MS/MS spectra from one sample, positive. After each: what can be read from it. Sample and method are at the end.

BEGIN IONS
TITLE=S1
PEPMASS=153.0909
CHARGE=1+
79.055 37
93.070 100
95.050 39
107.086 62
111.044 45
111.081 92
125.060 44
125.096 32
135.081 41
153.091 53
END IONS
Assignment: The ion is C9H13O2+. Confidence 1.00. It comes off at 11.2 min.
Assigned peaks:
79.055 = C6H7+ (loss of C3H6O2)
93.070 = C7H9+ (loss of C2H4O2)
95.050 = C6H7O+ (loss of C3H6O)
107.086 = C8H11+ (loss of CH2O2)
111.044 = C6H7O2+ (loss of C3H6)
111.081 = C7H11O+ (loss of C2H2O)
125.060 = C7H9O2+ (loss of C2H4)
125.096 = C8H13O+ (loss of CO)
135.081 = C9H11O+ (loss of H2O)
153.091 = C9H13O2+ precursor

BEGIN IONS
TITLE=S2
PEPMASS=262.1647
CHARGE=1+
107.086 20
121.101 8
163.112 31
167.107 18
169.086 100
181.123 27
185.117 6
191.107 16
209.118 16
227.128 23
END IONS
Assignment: Ion C12H24NO5+, likely [M+NH4]+ of C12H20O5; structure open. Confidence 0.98. It comes off at 11.1 min.
Assigned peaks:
107.086 = C8H11+
121.101 = C9H13+
163.112 = C11H15O+ (loss of CH9NO4)
167.107 = C10H15O2+ (loss of C2H9NO3)
169.086 = C9H13O3+ (loss of C3H11NO2)
181.123 = C11H17O2+ (loss of CH7NO3)
185.117 = C10H17O3+ (loss of C2H7NO2)
191.107 = C12H15O2+ (loss of H9NO3)
209.118 = C12H17O3+ (loss of 2 H2O + NH3)
227.128 = C12H19O4+ (loss of H2O + NH3)

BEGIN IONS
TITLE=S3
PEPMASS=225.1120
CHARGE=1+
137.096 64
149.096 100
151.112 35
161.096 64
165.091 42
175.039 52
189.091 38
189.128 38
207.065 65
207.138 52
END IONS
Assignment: The ion is C12H17O4+. Confidence 0.99. It comes off at 11.2 min.
Assigned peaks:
137.096 = C9H13O+ (loss of C3H4O3)
149.096 = C10H13O+ (loss of C2H4O3)
151.112 = C10H15O+ (loss of C2H2O3)
161.096 = C11H13O+ (loss of CH2O2 + H2O)
165.091 = C10H13O2+ (loss of C2H4O2)
189.091 = C12H13O2+ (loss of 2 H2O)

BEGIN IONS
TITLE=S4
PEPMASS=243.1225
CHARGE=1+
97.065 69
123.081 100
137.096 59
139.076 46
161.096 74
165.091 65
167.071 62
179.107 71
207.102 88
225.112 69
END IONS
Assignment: Ion C12H19O5+; neutral C12H18O5, RDBE 4; structure open. It comes off at 11.2 min.
Assigned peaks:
97.065 = C6H9O+
123.081 = C8H11O+
137.096 = C9H13O+
139.076 = C8H11O2+
161.096 = C11H13O+ (loss of CH6O4)
165.091 = C10H13O2+ (loss of C2H6O3)
167.071 = C9H11O3+ (loss of C3H8O2)
179.107 = C11H15O2+ (loss of CH2O2 + H2O)
207.102 = C12H15O3+ (loss of 2 H2O)
225.112 = C12H17O4+ (loss of H2O)

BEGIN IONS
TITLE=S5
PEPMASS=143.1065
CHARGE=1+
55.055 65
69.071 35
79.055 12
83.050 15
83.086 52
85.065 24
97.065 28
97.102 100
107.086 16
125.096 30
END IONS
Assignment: Ion C8H15O2+, likely [M+H]+ of C8H14O2; structure open. Confidence 0.83. It comes off at 11.2 min.
Assigned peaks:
55.055 = C4H7+ (loss of C4H8O2)
69.071 = C5H9+ (loss of C3H6O2)
79.055 = C6H7+ (loss of C2H8O2)
83.050 = C5H7O+ (loss of C3H8O)
83.086 = C6H11+ (loss of C2H4O2)
85.065 = C5H9O+ (loss of C3H6O)
97.065 = C6H9O+ (loss of C2H6O)
97.102 = C7H13+ (loss of CH2O2)
107.086 = C8H11+ (loss of 2 H2O)
125.096 = C8H13O+ (loss of H2O)

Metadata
Source: Mus musculus
MS platform: Q-Exactive
Study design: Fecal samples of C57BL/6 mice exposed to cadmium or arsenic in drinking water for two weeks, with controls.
Method: nanoLC Q-Exactive positive DDA
Medium: drinking water
Time: 2 weeks exposure
Strain: C57BL/6
Material: feces
Project: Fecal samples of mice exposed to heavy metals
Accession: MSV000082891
